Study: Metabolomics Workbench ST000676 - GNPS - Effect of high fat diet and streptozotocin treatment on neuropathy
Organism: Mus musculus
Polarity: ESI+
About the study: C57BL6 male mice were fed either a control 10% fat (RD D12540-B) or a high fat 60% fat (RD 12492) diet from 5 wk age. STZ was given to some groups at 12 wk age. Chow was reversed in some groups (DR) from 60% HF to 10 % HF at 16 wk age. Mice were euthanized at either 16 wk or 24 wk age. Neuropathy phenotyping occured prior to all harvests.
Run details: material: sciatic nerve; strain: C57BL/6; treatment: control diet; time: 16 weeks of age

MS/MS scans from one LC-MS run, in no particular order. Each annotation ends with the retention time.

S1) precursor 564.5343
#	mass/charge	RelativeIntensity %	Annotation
1	252.2671	7	C17H34N+
2	264.2675	45	C18H34N+
3	282.2739	5
4	300.2856	2
5	534.5244	8	C35H68NO2+ (loss of CH2O)
6	534.5515	1
7	546.5217	24	C36H68NO2+ (loss of H2O)
8	562.7411	1
9	564.5342	100	C36H70NO3+ precursor
Interpretation: Ion formula C36H70NO3+; adduct and structure open. Class: Sphingolipids. RT = 397 s

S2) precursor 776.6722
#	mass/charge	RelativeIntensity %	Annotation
1	339.2913	5	C24H37N+•
2	477.3931	7	C30H53O4+
3	479.4122	4
4	503.4047	4	C32H55O4+
5	505.4234	6	C32H57O4+
6	521.4625	3
7	575.4999	9	C37H67O4+
8	603.5306	14	C39H71O4+ (loss of C9H19NO2)
9	661.6099	6	C43H81O4+ (loss of C5H9NO2)
10	776.6738	100	C48H90NO6+ precursor
Interpretation: Ion formula C48H90NO6+; adduct and structure open. RT = 571 s

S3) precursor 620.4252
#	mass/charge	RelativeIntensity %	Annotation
1	184.0727	4	C5H15NO4P+
2	229.1424	19	C12H21O4+
3	307.2977	3	C21H39O+
4	334.1432	4
5	392.2928	16	C20H43NO4P+
6	479.4055	9	C30H55O4+ (loss of C2H8NO4P)
7	525.2192	3
8	537.2660	3
9	602.4131	9	C32H61NO7P+ (loss of H2O)
10	620.4282	100	C32H63NO8P+ precursor
Interpretation: Best ion formula, uncertain: C32H63NO8P+. RT = 225 s

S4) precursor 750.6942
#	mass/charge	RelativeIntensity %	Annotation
1	88.1121	17
2	339.2867	30	C21H39O3+
3	361.2766	5
4	425.4033	5
5	451.4170	31	C29H55O3+
6	587.5335	4
7	609.5237	5
8	707.4977	14
9	715.6619	100	C47H87O4+ (loss of H2O + NH3)
10	733.6718	7	C47H89O5+ (loss of NH3)
Interpretation: Ion formula C47H92NO5+; adduct and structure open. Class: Glycerolipids. RT = 581 s

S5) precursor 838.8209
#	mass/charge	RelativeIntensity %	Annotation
1	537.5241	28	C35H69O3+
2	551.5004	11
3	565.5554	100	C37H73O3+
4	593.5842	24	C39H77O3+
5	655.6246	14	C41H83O5+ (loss of C12H25N)
6	761.5088	6
7	779.5394	7
8	779.6116	25
9	821.7919	17	C53H105O5+ (loss of NH3)
10	838.8312	38
Interpretation: Best ion formula, uncertain: C53H108NO5+. RT = 672 s

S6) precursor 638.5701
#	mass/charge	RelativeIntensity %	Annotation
1	263.2365	3
2	337.2735	39	C21H37O3+
3	339.2901	3
4	341.3050	46	C21H41O3+
5	603.5330	100	C39H71O4+ (loss of H2O + NH3)
6	620.6231	7
7	621.5488	6
8	638.5714	57	C39H76NO5+ precursor
Interpretation: Head-group and chain ions give diacylglycerol: DG 18:0_18:2, C39H72O5, [M+NH4]+. RT = 490 s

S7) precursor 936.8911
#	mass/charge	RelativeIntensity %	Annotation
1	551.5034	13	C35H67O4+
2	607.5783	4
3	635.6031	3
4	663.6256	25	C43H83O4+
5	663.6603	4	C44H87O3+
6	691.6457	7
7	851.7037	8
8	854.7176	7
9	894.6779	4
10	936.8925	100	C59H118NO6+ precursor
Interpretation: Ion formula C59H118NO6+; adduct and structure open. RT = 696 s

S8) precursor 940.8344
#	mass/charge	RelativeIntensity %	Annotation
1	287.2362	1	C20H31O+
2	339.2874	1	C21H39O3+
3	617.5521	5	C40H73O4+
4	619.5656	13	C40H75O4+
5	625.5196	3	C41H69O4+
6	627.5319	2	C41H71O4+
7	641.5462	4	C42H73O4+
8	882.7661	2	C57H102O6+•
9	923.8098	5	C60H107O6+ (loss of NH3)
10	940.8294	100	C60H110NO6+ precursor
Interpretation: triacylglycerol; TG 57:5; C60H106O6; [M+NH4]+. Sum composition; the individual chains are not resolved. RT = 643 s

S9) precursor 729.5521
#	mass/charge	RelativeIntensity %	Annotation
1	339.2841	7
2	340.2909	8
3	341.2956	7
4	390.2690	5
5	391.2693	4
6	549.5414	7
7	587.5340	4
8	588.5363	30	C38H70NO3+ (loss of C2H8NO4P)
9	711.5943	19
10	729.5560	100	C40H78N2O7P+ precursor
Interpretation: Ion formula C40H78N2O7P+; adduct and structure open. Another ion of the same compound would help confirm this. RT = 418 s

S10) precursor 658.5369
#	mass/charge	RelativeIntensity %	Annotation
1	293.2222	10
2	311.2352	9	C22H31O+
3	313.2720	100	C19H37O3+
4	385.2639	6
5	385.2841	7
6	623.5037	44	C41H67O4+ (loss of H2O + NH3)
7	641.4869	5
8	641.5037	4
9	641.5259	13
10	658.5439	98	C41H72NO5+ precursor
Interpretation: Best ion formula, uncertain: C41H72NO5+. RT = 450 s

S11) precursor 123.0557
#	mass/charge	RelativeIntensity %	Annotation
1	51.0250	1
2	53.0395	3	C4H5+ (loss of C2H2N2O)
3	78.0341	10	C5H4N+ (loss of CH3NO)
4	80.0500	30	C5H6N+ (loss of HNCO)
5	80.9479	1
6	96.0456	3
7	104.9919	5
8	106.0309	3
9	107.0608	1
10	123.0552	100	C6H7N2O+ precursor
Interpretation: Level 2: Nicotinamide | C6H6N2O | [M+H]+ | NC(=O)c1cccnc1 A positional isomer or stereoisomer could give the same spectrum. RT = 23 s

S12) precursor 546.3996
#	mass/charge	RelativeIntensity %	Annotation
1	133.0848	3
2	184.0714	4	C9H12O4+•
3	247.2046	2	C17H27O+
4	291.2315	4	C19H31O2+
5	335.2564	2
6	403.2358	5
7	485.2060	3
8	529.2625	3
9	529.3700	29	C29H53O8+ (loss of NH3)
10	546.3985	100	C29H56NO8+ precursor
Interpretation: Likely formula C29H52O8 ([M+NH4]+, ion C29H56NO8+). Class: Benzene and substituted derivatives. RT = 85 s.
Chance of each structure for C29H52O8 [M+NH4]+: CCCCCCC(C)(C)c1ccc(OCCOCCOCCOCCOCCOCCOCCO)cc1, p=31% | CCCCCCCCCc1ccc(OCCOCCOCCOCCOCCOCCOCCO)cc1, p=15% | CCC(C)CCC(CC)c1ccc(OCCOCCOCCOCCOCCOCCOCCO)cc1, p=5% | CC(C)CCCCCCc1ccc(OCCOCCOCCOCCOCCOCCOCCO)cc1, p=4% | not listed, p=45%

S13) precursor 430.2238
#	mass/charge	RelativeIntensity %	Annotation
1	119.0847	51	C9H11+
2	133.0651	11	C9H9O+
3	135.0804	17	C9H11O+
4	263.1223	8
5	279.1236	30	C15H19O5+ (loss of C9H13NO)
6	395.1679	5
7	395.1910	17
8	413.1949	100	C24H29O6+ (loss of NH3)
9	413.2356	4
10	430.2218	55	C24H32NO6+ precursor
Interpretation: Likely formula C24H28O6 ([M+NH4]+, ion C24H32NO6+). RT = 39 s

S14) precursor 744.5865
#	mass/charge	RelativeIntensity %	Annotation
1	184.0715	2
2	339.2882	26	C21H39O3+
3	353.3045	5	C22H41O3+
4	367.3199	1	C23H43O3+
5	392.2921	3
6	406.3053	15	C21H45NO4P+
7	462.2980	2	C23H45NO6P+
8	603.5599	16
9	726.5793	1	C42H81NO6P+ (loss of H2O)
10	744.5871	100	C42H83NO7P+ precursor
Interpretation: Ion formula C42H83NO7P+; adduct and structure open. RT = 486 s

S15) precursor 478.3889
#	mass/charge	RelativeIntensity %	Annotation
1	88.1123	86	C5H14N+
2	149.0242	2
3	167.9893	3
4	437.3213	4
5	443.3483	5	C29H47O3+ (loss of H2O + NH3)
6	461.2926	3
7	478.3897	100	C29H52NO4+ precursor
Interpretation: Ion formula C29H52NO4+; adduct and structure open. RT = 187 s

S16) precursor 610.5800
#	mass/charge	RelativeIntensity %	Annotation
1	252.2669	5	C17H34N+
2	264.2680	33	C18H34N+
3	282.2794	4	C18H36NO+
4	562.5574	9	C37H72NO2+ (loss of CH4O2)
5	574.5532	22
6	592.5654	100	C38H74NO3+ (loss of H2O)
7	610.5814	31	C38H76NO4+ precursor
Interpretation: [M+H]+ of C38H75NO4. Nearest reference: Cer 38:1;O3; the fit is partial. RT = 433 s

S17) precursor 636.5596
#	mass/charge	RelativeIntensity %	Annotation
1	271.2381	2
2	289.2519	3
3	313.2754	16
4	337.2733	18	C21H37O3+
5	339.2892	23	C21H39O3+
6	363.2917	12
7	601.5170	100	C39H69O4+ (loss of H2O + NH3)
8	618.5914	3
9	619.5287	21	C39H71O5+ (loss of NH3)
10	636.5522	62	C39H74NO5+ precursor
Interpretation: Likely formula C39H70O5 ([M+NH4]+, ion C39H74NO5+). RT = 466 s

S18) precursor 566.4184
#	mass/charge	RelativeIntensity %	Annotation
1	104.1073	2	C5H14NO+
2	184.0718	10	C5H15NO4P+
3	258.1125	1
4	311.3068	1
5	369.3497	14	C27H45+ (loss of C2H16NO7P)
6	383.3629	1
7	394.4037	4	C26H52NO+ (loss of C3H9O6P)
8	548.4064	6	C29H59NO6P+ (loss of H2O)
9	564.6371	1
10	566.4177	100	C29H61NO7P+ precursor
Interpretation: lysophosphatidylcholine; LPC 21:0; C29H60NO7P; [M+H]+. RT = 237 s

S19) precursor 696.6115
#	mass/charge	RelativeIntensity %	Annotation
1	397.3313	19	C24H45O4+
2	409.3356	5
3	411.3416	4
4	423.3436	31	C26H47O4+
5	437.3573	3
6	563.5042	7	C36H67O4+ (loss of C6H15NO2)
7	577.5193	28	C37H69O4+ (loss of C5H13NO2)
8	591.5225	4	C37H69NO4+•
9	661.6102	6
10	696.6118	100	C42H82NO6+ precursor
Interpretation: [M+NH4]+ of TG 39:1, C42H78O6 (rule-based lipid annotation). Sum composition; the individual chains are not resolved. RT = 540 s

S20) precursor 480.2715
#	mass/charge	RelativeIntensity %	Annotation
1	237.2225	3
2	337.2687	4
3	338.2651	2
4	339.2508	100	C20H35O4+ (loss of C2H8NO4P)
5	462.2863	2
6	480.2729	64	C22H43NO8P+ precursor
Interpretation: Ion formula C22H43NO8P+; adduct and structure open. RT = 80 s

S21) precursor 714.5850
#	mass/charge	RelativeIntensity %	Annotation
1	250.2525	7
2	264.2687	21	C18H34N+
3	516.5143	11	C35H66NO+ (loss of C6H14O7)
4	534.5214	42	C35H68NO2+ (loss of C6H12O6)
5	552.5368	6
6	599.5012	8
7	655.4638	8
8	696.5770	100	C41H78NO7+ (loss of H2O)
9	697.4794	2
10	714.5784	85	C41H80NO8+ precursor
Interpretation: Tentative: HexCer 35:1;O2 (C41H79NO8, [M+H]+). Only the total of carbons and double bonds is known. RT = 393 s

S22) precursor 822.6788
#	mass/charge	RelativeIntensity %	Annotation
1	184.0703	4
2	262.2548	4
3	264.2670	6	C18H34N+
4	276.2762	2
5	602.6022	3
6	624.6117	14
7	642.6141	36
8	660.6371	7
9	681.5915	3
10	804.6670	100	C49H90NO7+ (loss of H2O)
Interpretation: Likely formula C49H91NO8 ([M+H]+, ion C49H92NO8+). RT = 469 s

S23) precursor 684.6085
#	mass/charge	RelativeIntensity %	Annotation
1	383.3161	2
2	411.3442	66	C25H47O4+
3	439.3778	10	C27H51O4+
4	467.4088	10	C29H55O4+
5	495.4390	3	C31H59O4+ (loss of C10H23NO2)
6	523.4709	7	C33H63O4+ (loss of C8H19NO2)
7	551.5015	39	C35H67O4+ (loss of C6H15NO2)
8	684.6094	100	C41H82NO6+ precursor
Interpretation: Likely formula C41H78O6 ([M+NH4]+, ion C41H82NO6+). RT = 549 s

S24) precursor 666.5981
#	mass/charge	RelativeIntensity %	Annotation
1	264.2654	8
2	265.2707	6
3	337.2744	9	C21H37O3+
4	341.3069	36	C24H39N+•
5	365.3047	32	C23H41O3+
6	369.3343	10	C23H45O3+
7	631.5646	100	C41H75O4+ (loss of H2O + NH3)
8	648.6541	45
9	649.5654	5
10	666.6049	86	C41H80NO5+ precursor
Interpretation: Ion formula C41H80NO5+; adduct and structure open. RT = 516 s

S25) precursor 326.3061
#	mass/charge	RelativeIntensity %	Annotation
1	62.0606	8	C2H8NO+
2	98.9842	4
3	159.1196	8
4	285.1728	9
5	308.2899	4
6	309.1432	4
7	309.2009	6
8	309.2308	4
9	309.2766	12	C20H37O2+ (loss of NH3)
10	326.3044	100	C20H40NO2+ precursor
Interpretation: NAE 18:1, C20H39NO2, [M+H]+; N-acylethanolamine by its class-specific fragments. The chain is known only by its carbons and double bonds. RT = 155 s

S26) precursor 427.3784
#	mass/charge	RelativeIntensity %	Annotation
1	121.0992	4
2	139.1136	7
3	185.1169	54	C10H17O3+
4	203.1268	5	C10H19O4+
5	297.2480	10
6	315.2555	9
7	383.1690	6
8	410.3663	6
9	410.4076	8
10	427.3804	100	C26H51O4+ precursor
Interpretation: Likely formula C26H50O4 ([M+H]+, ion C26H51O4+). Class: Fatty Acyls. RT = 334 s.
Chance of each structure for C26H50O4 [M+H]+: Dioctyl sebacate, CCCCCCCCOC(=O)CCCCCCCCC(=O)OCCCCCCCC, p=8% | bis (2ethylhexyl) sebacate, CCCCC(CC)COC(=O)CCCCCCCCC(=O)OCC(CC)CCCC, p=7% | not listed, p=85%
